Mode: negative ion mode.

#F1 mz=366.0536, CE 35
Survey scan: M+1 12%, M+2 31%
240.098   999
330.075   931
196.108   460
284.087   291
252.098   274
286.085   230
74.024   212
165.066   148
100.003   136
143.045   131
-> C12H17ClN3O6S-; most likely C12H17N3O6S as [M+Cl]-. No structure assigned. Another ion of the same compound would help confirm this. Confidence 0.92. tR 5.3 min.
Peak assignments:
74.024 C2H4NO2-
100.003 C3H2NO3-
143.045 C5H7N2O3-
165.066 C8H9N2O2-
196.108 C9H14N3O2-
240.098 C10H14N3O4-
252.098 C11H14N3O4-
284.087 C11H14N3O6- loss of CH3ClS
286.085 C11H16N3O4S- loss of CHClO2
330.075 C12H16N3O6S- loss of HCl

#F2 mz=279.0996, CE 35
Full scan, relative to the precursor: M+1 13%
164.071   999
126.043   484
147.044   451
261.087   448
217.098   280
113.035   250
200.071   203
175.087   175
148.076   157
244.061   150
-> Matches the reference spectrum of Asp-Phe. Formula C13H16N2O5, ion [M-H]-, structure C(c1ccccc1)C(NC(=O)C(N)CC(=O)O)C(=O)O. tR 5.7 min.
Peak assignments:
113.035 C4H5N2O2-
126.043 C5H6N2O2-•
147.044 C9H7O2- from *C(Cc1ccccc1)C(=O)O
148.076 C9H10NO-
164.071 C9H10NO2- from *NC(Cc1ccccc1)C(=O)O
175.087 C10H11N2O-
200.071 C12H10NO2- loss of CH5NO3
217.098 C12H13N2O2- loss of CH2O3
244.061 C13H10NO4- loss of H2O + NH3
261.087 C13H13N2O4- loss of H2O

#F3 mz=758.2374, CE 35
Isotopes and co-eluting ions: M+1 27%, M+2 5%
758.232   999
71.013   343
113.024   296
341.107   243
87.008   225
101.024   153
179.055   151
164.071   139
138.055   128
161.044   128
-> C29H44NO22- fits the precursor and fragments; [M-H]- of C29H45NO22. Structure not assigned. tR 6.0 min.
Peak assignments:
71.013 C3H3O2-
87.008 C3H3O3-
101.024 C4H5O3-
113.024 C5H5O3-
138.055 C7H8NO2-
161.044 C6H9O5-
164.071 C9H10NO2-
179.055 C6H11O6-
341.107 C12H21O11-
758.232 C29H44NO22- precursor

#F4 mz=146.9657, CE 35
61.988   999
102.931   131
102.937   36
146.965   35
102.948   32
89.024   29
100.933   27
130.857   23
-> No confident match or formula. tR 7.2 min.

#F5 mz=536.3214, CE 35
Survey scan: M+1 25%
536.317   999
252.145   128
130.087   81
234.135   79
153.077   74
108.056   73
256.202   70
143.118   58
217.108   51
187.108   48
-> C25H42N7O6-; most likely C25H43N7O6 as [M-H]-. No structure assigned. Confidence 1.00. tR 7.3 min.
Peak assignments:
108.056 C5H6N3-
130.087 C6H12NO2-
143.118 C7H15N2O-
153.077 C6H9N4O-
187.108 C8H15N2O3-
217.108 C11H13N4O-
234.135 C11H16N5O-
252.145 C11H18N5O2-
256.202 C13H26N3O2-
536.317 C25H42N7O6- precursor

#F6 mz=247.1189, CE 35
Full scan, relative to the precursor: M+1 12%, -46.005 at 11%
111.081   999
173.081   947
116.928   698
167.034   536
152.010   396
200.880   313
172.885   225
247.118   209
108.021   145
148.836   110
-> The ion is C11H19O6-. Confidence 1.00. tR 7.7 min.
Peak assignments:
108.021 C6H4O2-•
111.081 C7H11O-
167.034 C8H7O4- loss of C3H12O2
173.081 C8H13O4- loss of C3H6O2
247.118 C11H19O6- precursor

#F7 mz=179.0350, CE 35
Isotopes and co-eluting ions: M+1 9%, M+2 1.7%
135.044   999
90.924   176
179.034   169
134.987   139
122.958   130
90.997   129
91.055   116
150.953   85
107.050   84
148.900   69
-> C9H7O4-; most likely C9H8O4 as [M-H]-. No structure assigned. Confidence 0.94. tR 7.9 min.
Peak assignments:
91.055 C7H7- loss of C2O4
107.050 C7H7O- loss of C2O3
135.044 C8H7O2- loss of CO2
179.034 C9H7O4- precursor

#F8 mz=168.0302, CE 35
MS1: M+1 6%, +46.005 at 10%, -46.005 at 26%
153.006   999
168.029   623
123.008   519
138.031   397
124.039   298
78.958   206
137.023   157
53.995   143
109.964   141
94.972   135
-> Tentative composition C7H6NO4-. Confidence 0.86. tR 8.2 min.
Peak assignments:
124.039 C6H6NO2- loss of CO2
168.029 C7H6NO4- precursor

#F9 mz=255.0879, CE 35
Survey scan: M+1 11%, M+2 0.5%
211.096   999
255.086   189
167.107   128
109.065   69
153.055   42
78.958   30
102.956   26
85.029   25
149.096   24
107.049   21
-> C12H15O6-; most likely C12H16O6 as [M-H]-. No structure assigned. Confidence 0.98. tR 8.2 min.
Peak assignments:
109.065 C7H9O-
153.055 C8H9O3-
167.107 C10H15O2- loss of C2O4
211.096 C11H15O4- loss of CO2
255.086 C12H15O6- precursor

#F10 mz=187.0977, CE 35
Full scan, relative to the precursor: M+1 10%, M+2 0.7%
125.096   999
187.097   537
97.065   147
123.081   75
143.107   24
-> The ion is C9H15O4-. Confidence 1.00. tR 8.5 min.
Peak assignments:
97.065 C6H9O- loss of C3H6O3
123.081 C8H11O- loss of CH2O2 + H2O
125.096 C8H13O- loss of CH2O3
187.097 C9H15O4- precursor

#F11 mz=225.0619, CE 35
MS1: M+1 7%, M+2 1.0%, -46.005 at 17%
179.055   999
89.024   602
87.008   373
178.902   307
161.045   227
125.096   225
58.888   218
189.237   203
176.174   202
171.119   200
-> The ion is C7H13O8-. Confidence 0.99. tR 8.5 min.
Peak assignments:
87.008 C3H3O3-
89.024 C3H5O3-
161.045 C6H9O5- loss of CH2O2 + H2O
179.055 C6H11O6- loss of CH2O2

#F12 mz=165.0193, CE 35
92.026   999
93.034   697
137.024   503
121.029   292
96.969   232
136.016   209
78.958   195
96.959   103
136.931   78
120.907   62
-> C8H5O4-; most likely C8H6O4 as [M-H]-. No structure assigned. Confidence 0.93. tR 8.7 min.
Peak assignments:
92.026 C6H4O-•
93.034 C6H5O- loss of C2O3
121.029 C7H5O2- loss of CO2
136.016 C7H4O3-•
137.024 C7H5O3- loss of CO
Candidates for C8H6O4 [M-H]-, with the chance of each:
4-Hydroxyphenylglyoxylic acid, O=C(O)C(=O)c1ccc(O)cc1 0.24
2-(3-hydroxyphenyl)-2-oxoacetic acid, O=C(O)C(=O)c1cccc(O)c1 0.09
none of these 0.67

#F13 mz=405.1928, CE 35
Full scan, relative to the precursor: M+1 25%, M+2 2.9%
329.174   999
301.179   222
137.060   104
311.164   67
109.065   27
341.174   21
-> The ion is C22H29O7-. Confidence 1.00. tR 8.9 min.
Peak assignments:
137.060 C8H9O2-
301.179 C19H25O3-
311.164 C20H23O3- loss of C2H6O4
329.174 C20H25O4- loss of C2H4O3

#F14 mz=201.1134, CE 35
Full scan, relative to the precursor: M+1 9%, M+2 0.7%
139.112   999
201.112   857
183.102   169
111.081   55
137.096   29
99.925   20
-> C10H17O4-; most likely C10H18O4 as [M-H]-. No structure assigned. Likely class: Fatty Acyls. Confidence 0.99. tR 8.9 min.
Peak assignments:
111.081 C7H11O- loss of C3H6O3
139.112 C9H15O- loss of CH2O3
183.102 C10H15O3- loss of H2O
201.112 C10H17O4- precursor

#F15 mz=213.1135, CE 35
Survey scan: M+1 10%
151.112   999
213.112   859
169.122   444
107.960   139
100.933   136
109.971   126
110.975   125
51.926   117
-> C11H17O4-; most likely C11H18O4 as [M-H]-. No structure assigned. Confidence 0.92. tR 9.0 min.
Peak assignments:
151.112 C10H15O- loss of CH2O3
169.122 C10H17O2- loss of CO2
213.112 C11H17O4- precursor

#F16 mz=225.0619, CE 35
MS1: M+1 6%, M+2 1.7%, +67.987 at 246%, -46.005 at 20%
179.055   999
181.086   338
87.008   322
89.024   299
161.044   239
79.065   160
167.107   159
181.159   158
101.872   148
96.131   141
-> The ion is C7H13O8-. Confidence 1.00. tR 9.2 min.
Peak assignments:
87.008 C3H3O3-
89.024 C3H5O3-
161.044 C6H9O5- loss of CH2O2 + H2O
179.055 C6H11O6- loss of CH2O2

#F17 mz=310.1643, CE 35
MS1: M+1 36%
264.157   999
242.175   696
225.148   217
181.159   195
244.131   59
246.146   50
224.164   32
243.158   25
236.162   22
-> The ion is C14H25NNaO5-. Another ion of the same compound would help confirm this. Confidence 0.97. tR 9.3 min.
Peak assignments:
181.159 C12H21O-
225.148 C13H21O3- loss of CH4NNaO2
242.175 C13H24NO3- loss of CHNaO2
246.146 C13H21NNaO2- loss of CH2O2 + H2O
264.157 C13H23NNaO3- loss of CH2O2

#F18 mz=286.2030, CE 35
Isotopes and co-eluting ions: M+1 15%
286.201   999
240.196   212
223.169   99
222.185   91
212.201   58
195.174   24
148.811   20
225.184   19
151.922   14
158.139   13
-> The ion is C15H28NO4-. Confidence 0.98. tR 9.4 min.
Peak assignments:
195.174 C13H23O- loss of C2H5NO3
212.201 C13H26NO- loss of C2H2O3
222.185 C14H24NO- loss of CH2O2 + H2O
223.169 C14H23O2- loss of CH5NO2
225.184 C14H25O2- loss of CH3NO2
240.196 C14H26NO2- loss of CH2O2
286.201 C15H28NO4- precursor

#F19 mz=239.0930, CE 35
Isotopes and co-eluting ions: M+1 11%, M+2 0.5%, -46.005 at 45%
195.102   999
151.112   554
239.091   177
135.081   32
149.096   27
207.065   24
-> C12H16O5, seen as [M-H]-. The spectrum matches CMPF, CCCc1oc(CCC(=O)O)c(C(=O)O)c1C (MSI level 2). tR 9.4 min.
Peak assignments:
135.081 C9H11O-
149.096 C10H13O- loss of C2H2O4
151.112 C10H15O- loss of C2O4
195.102 C11H15O3- loss of CO2
239.091 C12H15O5- precursor

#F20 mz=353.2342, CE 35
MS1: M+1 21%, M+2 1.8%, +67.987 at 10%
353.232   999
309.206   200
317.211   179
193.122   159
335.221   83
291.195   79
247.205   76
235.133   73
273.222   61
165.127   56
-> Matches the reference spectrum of dinoprost. Formula C20H34O5, ion [M-H]-, structure OC1CC(O)C(C=CC(O)CCCCC)C1CC=CCCCC(=O)O. tR 9.5 min.
Peak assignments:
165.127 C11H17O-
193.122 C12H17O2-
235.133 C14H19O3-
247.205 C17H27O-
273.222 C19H29O- loss of CH4O4
291.195 C18H27O3- loss of C2H6O2
309.206 C18H29O4- loss of C2H4O
317.211 C20H29O3- loss of 2 H2O
335.221 C20H31O4- loss of H2O
353.232 C20H33O5- precursor

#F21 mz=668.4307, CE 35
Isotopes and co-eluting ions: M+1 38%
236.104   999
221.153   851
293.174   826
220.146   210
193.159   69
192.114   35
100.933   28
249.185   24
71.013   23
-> Best formula C36H64NO8P as [M-H]-; not identified further. tR 9.7 min.
Peak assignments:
193.159 C13H21O-
221.153 C14H21O2-
236.104 C9H19NO4P-
293.174 C17H25O4-

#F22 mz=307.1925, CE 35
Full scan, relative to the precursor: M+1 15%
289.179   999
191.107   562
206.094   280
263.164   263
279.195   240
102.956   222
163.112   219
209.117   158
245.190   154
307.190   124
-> C18H27O4-; most likely C18H28O4 as [M-H]-. No structure assigned. Confidence 0.97. tR 9.7 min.
Peak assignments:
163.112 C11H15O-
191.107 C12H15O2-
206.094 C12H14O3-•
209.117 C12H17O3- loss of C6H10O
245.190 C17H25O- loss of CH2O3
263.164 C16H23O3- loss of C2H4O
279.195 C17H27O3- loss of CO
289.179 C18H25O3- loss of H2O
307.190 C18H27O4- precursor

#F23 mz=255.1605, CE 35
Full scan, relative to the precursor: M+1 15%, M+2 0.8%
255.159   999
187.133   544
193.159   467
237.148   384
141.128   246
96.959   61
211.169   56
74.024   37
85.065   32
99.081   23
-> C14H23O4-; most likely C14H24O4 as [M-H]-. No structure assigned. Confidence 0.99. tR 9.7 min.
Peak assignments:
85.065 C5H9O-
99.081 C6H11O-
141.128 C9H17O-
187.133 C10H19O3- loss of C4H4O
193.159 C13H21O- loss of CH2O3
211.169 C13H23O2- loss of CO2
237.148 C14H21O3- loss of H2O
255.159 C14H23O4- precursor

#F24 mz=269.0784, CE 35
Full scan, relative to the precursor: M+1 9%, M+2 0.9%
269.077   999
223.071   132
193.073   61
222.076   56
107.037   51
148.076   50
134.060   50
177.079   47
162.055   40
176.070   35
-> The ion is C11H13N2O6-. Confidence 0.99. tR 9.8 min.
Peak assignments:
107.037 C6H5NO-•
134.060 C8H8NO-
148.076 C9H10NO-
162.055 C9H8NO2-
176.070 C10H10NO2- loss of CH3NO4
177.079 C10H11NO2-•
193.073 C10H11NO3-•
223.071 C10H11N2O4- loss of CH2O2
269.077 C11H13N2O6- precursor

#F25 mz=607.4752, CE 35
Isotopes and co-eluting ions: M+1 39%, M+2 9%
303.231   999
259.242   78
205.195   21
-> The ion is C40H63O4-. Confidence 1.00. tR 9.9 min.
Peak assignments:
259.242 C19H31-
303.231 C20H31O2-

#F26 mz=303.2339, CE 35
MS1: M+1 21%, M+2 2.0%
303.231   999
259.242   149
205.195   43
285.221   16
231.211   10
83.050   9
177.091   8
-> The ion is C20H31O2-. May be an in-source fragment. Confidence 1.00. tR 10.0 min.
Peak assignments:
83.050 C5H7O-
177.091 C11H13O2-
205.195 C15H25- loss of C5H6O2
231.211 C17H27- loss of C3H4O2
259.242 C19H31- loss of CO2
285.221 C20H29O- loss of H2O
303.231 C20H31O2- precursor

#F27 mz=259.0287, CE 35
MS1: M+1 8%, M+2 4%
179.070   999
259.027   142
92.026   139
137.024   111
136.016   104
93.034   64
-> The ion is C10H11O6S-. Confidence 1.00. tR 10.1 min.
Peak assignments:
92.026 C6H4O-•
93.034 C6H5O-
136.016 C7H4O3-•
137.024 C7H5O3-
179.070 C10H11O3- loss of SO3
259.027 C10H11O6S- precursor

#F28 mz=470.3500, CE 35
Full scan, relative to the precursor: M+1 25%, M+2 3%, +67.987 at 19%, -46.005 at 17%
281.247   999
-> The ion is C26H48NO6-. Confidence 0.97. tR 10.1 min.
Peak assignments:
281.247 C18H33O2-

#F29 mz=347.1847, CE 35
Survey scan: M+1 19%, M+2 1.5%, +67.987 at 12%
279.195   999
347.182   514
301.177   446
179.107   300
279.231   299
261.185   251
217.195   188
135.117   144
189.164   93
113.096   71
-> The ion is C18H28NaO5-. Another ion of the same compound would help confirm this. Confidence 0.98. tR 10.1 min.
Peak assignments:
113.096 C7H13O-
135.117 C10H15-
179.107 C11H15O2-
189.164 C14H21-
217.195 C16H25-
261.185 C17H25O2- loss of CH3NaO3
279.195 C17H27O3- loss of CHNaO2
301.177 C17H26NaO3- loss of CH2O2
347.182 C18H28NaO5- precursor

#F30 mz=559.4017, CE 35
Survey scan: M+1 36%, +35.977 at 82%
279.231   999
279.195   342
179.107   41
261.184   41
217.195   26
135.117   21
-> The ion is C34H55O6-. Confidence 0.97. tR 10.1 min.
Peak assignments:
179.107 C11H15O2-
261.184 C17H25O2-
279.195 C17H27O3-
279.231 C18H31O2-

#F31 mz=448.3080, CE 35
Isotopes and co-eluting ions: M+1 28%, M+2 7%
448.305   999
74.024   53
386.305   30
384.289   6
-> The ion is C26H42NO5-. Confidence 1.00. tR 10.2 min.
Peak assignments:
74.024 C2H4NO2-
384.289 C25H38NO2- loss of CH2O2 + H2O
386.305 C25H40NO2- loss of CH2O3
448.305 C26H42NO5- precursor

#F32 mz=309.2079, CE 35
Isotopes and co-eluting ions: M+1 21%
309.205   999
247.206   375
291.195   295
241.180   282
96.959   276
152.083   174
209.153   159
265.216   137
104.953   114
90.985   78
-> C18H29O4-; most likely C18H30O4 as [M-H]-. No structure assigned. Confidence 0.93. tR 10.3 min.
Peak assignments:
152.083 C9H12O2-•
209.153 C13H21O2-
241.180 C14H25O3- loss of C4H4O
247.206 C17H27O- loss of CH2O3
265.216 C17H29O2- loss of CO2
291.195 C18H27O3- loss of H2O
309.205 C18H29O4- precursor

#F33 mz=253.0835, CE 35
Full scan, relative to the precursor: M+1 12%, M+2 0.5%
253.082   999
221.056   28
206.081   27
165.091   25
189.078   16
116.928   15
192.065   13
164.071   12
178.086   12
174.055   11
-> The ion is C11H13N2O5-. Likely class: Benzene and substituted derivatives. Confidence 1.00. tR 10.4 min.
Peak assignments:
164.071 C9H10NO2- loss of C2H3NO3
165.091 C10H13O2- loss of CN2O3
174.055 C10H8NO2- loss of CH5NO3
178.086 C10H12NO2- loss of CHNO3
192.065 C10H10NO3- loss of CH3NO2
221.056 C10H9N2O4- loss of CH4O
253.082 C11H13N2O5- precursor

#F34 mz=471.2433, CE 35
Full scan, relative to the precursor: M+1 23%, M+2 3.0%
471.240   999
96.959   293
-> C24H39O7S-; most likely C24H40O7S as [M-H]-. No structure assigned. Likely class: Steroids and steroid derivatives. Confidence 0.97. tR 10.4 min.
Peak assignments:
96.959 HO4S-
471.240 C24H39O7S- precursor
Candidates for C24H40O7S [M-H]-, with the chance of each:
3-Ketopetromyzonol sulfate, CC(CCCOS(=O)(=O)O)C1CCC2C3C(O)CC4CC(=O)CCC4(C)C3CC(O)C12C 0.10
Ursodeoxycholic acid 3-sulfate, CC(CCC(=O)O)C1CCC2C3C(O)CC4CC(OS(=O)(=O)O)CCC4(C)C3CCC12C 0.10
CC(CCC(=O)O)C1CCC2C3CCC4CC(OS(=O)(=O)O)CCC4(C)C3CC(O)C12C 0.06
deoxycholic acid 12-sulfate, CC(CCC(=O)O)C1CCC2C3CCC4CC(O)CCC4(C)C3CC(OS(=O)(=O)O)C12C 0.06
none of these 0.68

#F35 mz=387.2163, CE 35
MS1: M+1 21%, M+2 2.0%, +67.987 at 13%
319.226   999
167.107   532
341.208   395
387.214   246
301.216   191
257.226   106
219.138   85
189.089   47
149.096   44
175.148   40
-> The ion is C21H32NaO5-. Likely class: Fatty Acyls. Another ion of the same compound would help confirm this. Confidence 0.98. tR 10.5 min.
Peak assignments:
149.096 C10H13O-
167.107 C10H15O2-
189.089 C10H14NaO2-
219.138 C14H19O2-
257.226 C19H29-
301.216 C20H29O2- loss of CH3NaO3
319.226 C20H31O3- loss of CHNaO2
341.208 C20H30NaO3- loss of CH2O2
387.214 C21H32NaO5- precursor

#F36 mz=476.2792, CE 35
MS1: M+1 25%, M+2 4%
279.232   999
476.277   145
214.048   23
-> C23H43NO7P-; most likely C23H44NO7P as [M-H]-. No structure assigned. Confidence 1.00. tR 10.7 min.
Peak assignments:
279.232 C18H31O2-
476.277 C23H43NO7P- precursor

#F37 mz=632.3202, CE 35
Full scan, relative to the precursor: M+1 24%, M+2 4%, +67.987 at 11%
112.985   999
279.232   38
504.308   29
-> The ion is C28H52NNaO11P-. Another ion of the same compound would help confirm this. Confidence 0.96. tR 10.9 min.
Peak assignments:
112.985 C2H2NaO4-

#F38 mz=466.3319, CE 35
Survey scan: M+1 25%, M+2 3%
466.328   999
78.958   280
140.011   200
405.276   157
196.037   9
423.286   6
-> The ion is C23H49NO6P-. Confidence 1.00. tR 10.9 min.
Peak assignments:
78.958 O3P-
140.011 C2H7NO4P-
405.276 C21H42O5P- loss of C2H7NO
466.328 C23H49NO6P- precursor

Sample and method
Sample origin: Homo sapiens
MS platform: Thermo Fusion Tribrid Orbitrap
Run details: treatment: none (non-IBD control); material: colon biopsy; clinical group: non-IBD control; sample source: Biopsy; chromatography: Reversed phase; ACQUITY UPLC CSH C18 (100 x 1 mm, 1.7 um); factor: Control
Dataset: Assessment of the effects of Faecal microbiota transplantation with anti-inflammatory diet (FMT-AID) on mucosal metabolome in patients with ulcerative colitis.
